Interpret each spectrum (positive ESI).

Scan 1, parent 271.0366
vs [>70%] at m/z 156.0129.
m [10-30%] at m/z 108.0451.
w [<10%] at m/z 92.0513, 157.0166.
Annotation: sulfamethizole, Cc1nnc(NS(=O)(=O)c2ccc(N)cc2)s1; C9H10N4O2S2, [M+H]+. No standard was run. Likely class: Benzene and substituted derivatives. Estimated probability 0.94. RT 2.4 min.
Possible structures for C9H10N4O2S2 [M+H]+ (probability): sulfamethizole, Cc1nnc(NS(=O)(=O)c2ccc(N)cc2)s1 0.94; something else 0.06
Annotated peaks: 108.0451 = C6H6NO+; 156.0129 = C6H6NO2S+ (*S(=O)(=O)c1ccc(N)cc1)

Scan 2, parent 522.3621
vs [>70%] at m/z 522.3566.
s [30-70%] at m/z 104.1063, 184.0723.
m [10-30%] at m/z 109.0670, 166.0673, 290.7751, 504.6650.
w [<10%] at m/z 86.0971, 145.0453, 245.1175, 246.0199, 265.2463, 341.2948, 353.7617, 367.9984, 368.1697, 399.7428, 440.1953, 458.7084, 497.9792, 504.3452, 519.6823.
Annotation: lysophosphatidylcholine; LPC 18:1; C26H52NO7P; [M+H]+. RT 6.2 min.
Annotated peaks: 86.0971 = C5H12N+; 104.1063 = C5H14NO+; 109.0670 = C7H9O+; 166.0673 = C12H8N+; 184.0723 = C5H15NO4P+; 504.3452 = C26H51NO6P+; 522.3566 = C26H53NO7P+ (precursor)

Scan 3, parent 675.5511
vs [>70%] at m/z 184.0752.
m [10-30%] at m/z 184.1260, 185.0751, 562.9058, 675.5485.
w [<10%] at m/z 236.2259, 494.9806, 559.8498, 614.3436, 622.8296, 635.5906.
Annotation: Level 3: SM 32:1;O2 | C37H75N2O6P | [M+H]+. RT 6.4 min.

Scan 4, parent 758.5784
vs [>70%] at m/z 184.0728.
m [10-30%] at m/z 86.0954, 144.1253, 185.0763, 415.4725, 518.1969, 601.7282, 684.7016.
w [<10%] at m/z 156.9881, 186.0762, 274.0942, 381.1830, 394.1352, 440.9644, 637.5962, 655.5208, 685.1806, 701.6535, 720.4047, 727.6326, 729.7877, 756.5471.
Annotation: Lipid: PC 34:2 (C42H80NO8P, [M+H]+). RT 6.8 min.
Annotated peaks: 86.0954 = C5H12N+; 184.0728 = C5H15NO4P+

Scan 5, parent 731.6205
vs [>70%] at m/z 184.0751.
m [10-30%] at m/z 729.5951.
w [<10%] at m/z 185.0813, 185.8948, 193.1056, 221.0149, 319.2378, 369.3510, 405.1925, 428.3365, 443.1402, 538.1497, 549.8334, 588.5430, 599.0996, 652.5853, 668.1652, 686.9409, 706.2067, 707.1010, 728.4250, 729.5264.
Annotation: The ion is C41H84N2O6P+. Likely class: Sphingolipids. Estimated probability 0.91. RT 7.1 min.

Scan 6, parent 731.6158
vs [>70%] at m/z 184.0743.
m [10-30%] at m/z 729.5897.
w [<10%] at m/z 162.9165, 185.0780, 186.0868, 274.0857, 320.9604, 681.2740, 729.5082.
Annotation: The ion is C41H84N2O6P+. Likely class: Sphingolipids. Estimated probability 0.91. RT 7.2 min.
Annotated peaks: 184.0743 = C5H15NO4P+

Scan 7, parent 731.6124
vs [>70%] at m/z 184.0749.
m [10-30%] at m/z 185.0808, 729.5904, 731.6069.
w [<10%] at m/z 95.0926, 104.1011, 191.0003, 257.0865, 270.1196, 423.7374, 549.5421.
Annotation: Level 3: SM 36:1;O2 | C41H83N2O6P | [M+H]+. RT 7.3 min.

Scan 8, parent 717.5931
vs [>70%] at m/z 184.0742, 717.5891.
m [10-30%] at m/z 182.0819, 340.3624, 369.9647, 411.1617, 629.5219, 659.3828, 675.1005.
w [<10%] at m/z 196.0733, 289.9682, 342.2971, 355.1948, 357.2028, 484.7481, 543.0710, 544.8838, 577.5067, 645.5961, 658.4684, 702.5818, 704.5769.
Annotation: Level 3: SM 35:1;O2 | C40H81N2O6P | [M+H]+. Only the total of carbons and double bonds is known. RT 7.3 min.
Annotated peaks: 182.0819 = C9H12NO3+; 184.0742 = C5H15NO4P+; 196.0733 = C6H15NO4P+; 340.3624 = C22H46NO+; 645.5961 = C39H82O4P+; 717.5891 = C40H82N2O6P+ (precursor)

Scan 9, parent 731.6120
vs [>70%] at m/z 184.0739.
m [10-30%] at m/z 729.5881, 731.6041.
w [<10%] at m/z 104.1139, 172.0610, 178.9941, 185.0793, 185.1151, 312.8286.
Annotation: SM 36:1;O2, C41H83N2O6P, [M+H]+; sphingomyelin by its class-specific fragments. RT 7.3 min.
Annotated peaks: 184.0739 = C5H15NO4P+; 731.6041 = C41H84N2O6P+ (precursor)

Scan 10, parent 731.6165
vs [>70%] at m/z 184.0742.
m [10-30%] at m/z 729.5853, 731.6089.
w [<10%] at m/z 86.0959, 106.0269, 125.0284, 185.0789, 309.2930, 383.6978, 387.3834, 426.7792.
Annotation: The ion is C41H84N2O6P+. Likely class: Sphingolipids. Estimated probability 0.91. RT 7.3 min.
Annotated peaks: 184.0742 = C5H15NO4P+; 731.6089 = C41H84N2O6P+ (precursor)

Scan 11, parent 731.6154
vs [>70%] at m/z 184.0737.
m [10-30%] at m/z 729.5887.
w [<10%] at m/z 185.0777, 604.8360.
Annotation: [M+H]+ of SM 36:1;O2, C41H83N2O6P (rule-based lipid annotation). RT 7.3 min.
Annotated peaks: 184.0737 = C5H15NO4P+

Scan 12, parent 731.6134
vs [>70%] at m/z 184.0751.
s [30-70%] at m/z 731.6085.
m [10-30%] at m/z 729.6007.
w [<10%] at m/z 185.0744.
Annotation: Level 3: SM 36:1;O2 | C41H83N2O6P | [M+H]+. Sum composition; the individual chains are not resolved. RT 7.4 min.

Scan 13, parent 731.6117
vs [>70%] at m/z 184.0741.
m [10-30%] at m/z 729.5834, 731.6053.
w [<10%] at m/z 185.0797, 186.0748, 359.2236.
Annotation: Fragments are those of a sphingomyelin. Mass fits SM 36:1;O2, C41H83N2O6P, as [M+H]+. RT 7.5 min.
Annotated peaks: 184.0741 = C5H15NO4P+; 731.6053 = C41H84N2O6P+ (precursor)

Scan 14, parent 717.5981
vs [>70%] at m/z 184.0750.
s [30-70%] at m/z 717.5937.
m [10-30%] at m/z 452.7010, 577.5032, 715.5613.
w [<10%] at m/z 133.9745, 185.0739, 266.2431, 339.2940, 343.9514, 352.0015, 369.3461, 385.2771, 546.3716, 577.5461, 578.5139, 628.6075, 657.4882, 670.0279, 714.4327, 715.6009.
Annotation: [M+H]+ of SM 35:1;O2, C40H81N2O6P (rule-based lipid annotation). RT 7.6 min.
Annotated peaks: 369.3461 = C22H45N2O2+; 717.5937 = C40H82N2O6P+ (precursor)

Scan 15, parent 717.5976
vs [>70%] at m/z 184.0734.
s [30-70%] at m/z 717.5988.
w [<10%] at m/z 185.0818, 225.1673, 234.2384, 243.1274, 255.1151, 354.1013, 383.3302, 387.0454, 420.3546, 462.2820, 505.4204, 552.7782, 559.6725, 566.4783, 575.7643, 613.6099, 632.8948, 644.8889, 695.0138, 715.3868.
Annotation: SM 35:1;O2, C40H81N2O6P, [M+H]+; sphingomyelin by its class-specific fragments. RT 7.7 min.
Annotated peaks: 184.0734 = C5H15NO4P+; 225.1673 = C17H21+

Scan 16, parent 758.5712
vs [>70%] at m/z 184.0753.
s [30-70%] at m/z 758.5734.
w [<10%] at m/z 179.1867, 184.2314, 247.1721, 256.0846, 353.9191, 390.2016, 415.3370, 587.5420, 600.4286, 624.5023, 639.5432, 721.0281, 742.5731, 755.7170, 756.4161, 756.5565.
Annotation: [M+H]+ of PC 34:2, C42H80NO8P (rule-based lipid annotation). RT 7.8 min.

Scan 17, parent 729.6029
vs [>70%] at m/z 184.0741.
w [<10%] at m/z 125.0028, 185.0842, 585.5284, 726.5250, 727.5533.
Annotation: [M+H]+ of SM 36:2;O2, C41H81N2O6P. Estimated probability 0.95. RT 7.9 min.
Annotated peaks: 184.0741 = C5H15NO4P+

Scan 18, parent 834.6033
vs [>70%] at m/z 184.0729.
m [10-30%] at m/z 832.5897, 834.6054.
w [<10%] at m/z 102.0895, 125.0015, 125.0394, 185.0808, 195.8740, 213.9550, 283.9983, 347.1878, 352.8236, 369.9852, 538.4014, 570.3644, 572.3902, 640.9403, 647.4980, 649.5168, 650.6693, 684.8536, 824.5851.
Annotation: Level 3: PC 40:6 | C48H84NO8P | [M+H]+. RT 7.9 min.
Annotated peaks: 125.0015 = C2H6O4P+; 184.0729 = C5H15NO4P+; 185.0808 = C9H13O4+; 538.4014 = C31H57NO4P+; 572.3902 = C34H55NO4P+; 650.6693 = C46H84N+; 834.6054 = C48H85NO8P+ (precursor)

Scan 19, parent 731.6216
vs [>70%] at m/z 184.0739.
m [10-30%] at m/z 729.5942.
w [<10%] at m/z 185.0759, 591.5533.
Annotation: The ion is C41H84N2O6P+. Likely class: Sphingolipids. Estimated probability 0.91. RT 7.9 min.
Annotated peaks: 184.0739 = C5H15NO4P+

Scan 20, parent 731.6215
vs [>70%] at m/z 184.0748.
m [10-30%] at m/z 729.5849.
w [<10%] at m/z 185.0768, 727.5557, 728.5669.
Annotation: The ion is C41H84N2O6P+. Likely class: Sphingolipids. Estimated probability 0.91. RT 8.0 min.

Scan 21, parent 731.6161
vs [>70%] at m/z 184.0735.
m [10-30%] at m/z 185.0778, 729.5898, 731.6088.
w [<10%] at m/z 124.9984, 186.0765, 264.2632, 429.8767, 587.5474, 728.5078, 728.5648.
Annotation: The ion is C41H84N2O6P+. Likely class: Sphingolipids. Estimated probability 0.91. RT 8.0 min.
Annotated peaks: 184.0735 = C5H15NO4P+; 731.6088 = C41H84N2O6P+ (precursor)

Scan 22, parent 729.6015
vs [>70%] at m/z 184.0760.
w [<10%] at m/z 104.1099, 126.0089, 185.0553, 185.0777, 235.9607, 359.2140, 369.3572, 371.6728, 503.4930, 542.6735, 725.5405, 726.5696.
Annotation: [M+H]+ of SM 36:2;O2, C41H81N2O6P. Estimated probability 0.95. RT 8.1 min.

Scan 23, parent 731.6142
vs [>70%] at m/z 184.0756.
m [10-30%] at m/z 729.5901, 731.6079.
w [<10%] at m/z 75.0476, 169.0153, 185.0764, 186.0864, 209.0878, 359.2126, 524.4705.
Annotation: Fragments are those of a sphingomyelin. Mass fits SM 36:1;O2, C41H83N2O6P, as [M+H]+. Only the total of carbons and double bonds is known. RT 8.1 min.

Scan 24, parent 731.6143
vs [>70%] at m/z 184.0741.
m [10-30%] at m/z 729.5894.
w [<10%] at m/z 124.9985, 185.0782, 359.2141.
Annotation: sphingomyelin; SM 36:1;O2; C41H83N2O6P; [M+H]+. RT 8.2 min.
Annotated peaks: 184.0741 = C5H15NO4P+

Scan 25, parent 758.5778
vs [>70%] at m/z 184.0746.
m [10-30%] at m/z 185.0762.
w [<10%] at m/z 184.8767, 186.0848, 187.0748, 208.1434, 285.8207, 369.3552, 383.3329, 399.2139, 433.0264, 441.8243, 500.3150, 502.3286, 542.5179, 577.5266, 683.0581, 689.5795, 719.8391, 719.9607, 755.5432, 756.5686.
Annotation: Lipid: PC 34:2 (C42H80NO8P, [M+H]+). RT 8.3 min.
Annotated peaks: 369.3552 = C27H45+

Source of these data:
Sample origin: Homo sapiens
Instrument: maXis
Study design: Cultures of human cells and their media were analysed by LC-MS on a maXis instrument.
Preparation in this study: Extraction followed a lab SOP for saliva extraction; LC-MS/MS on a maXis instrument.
Material: cell culture
Method: maXis
Project: Human cell cultures
Tags: cell cultures, media
Repository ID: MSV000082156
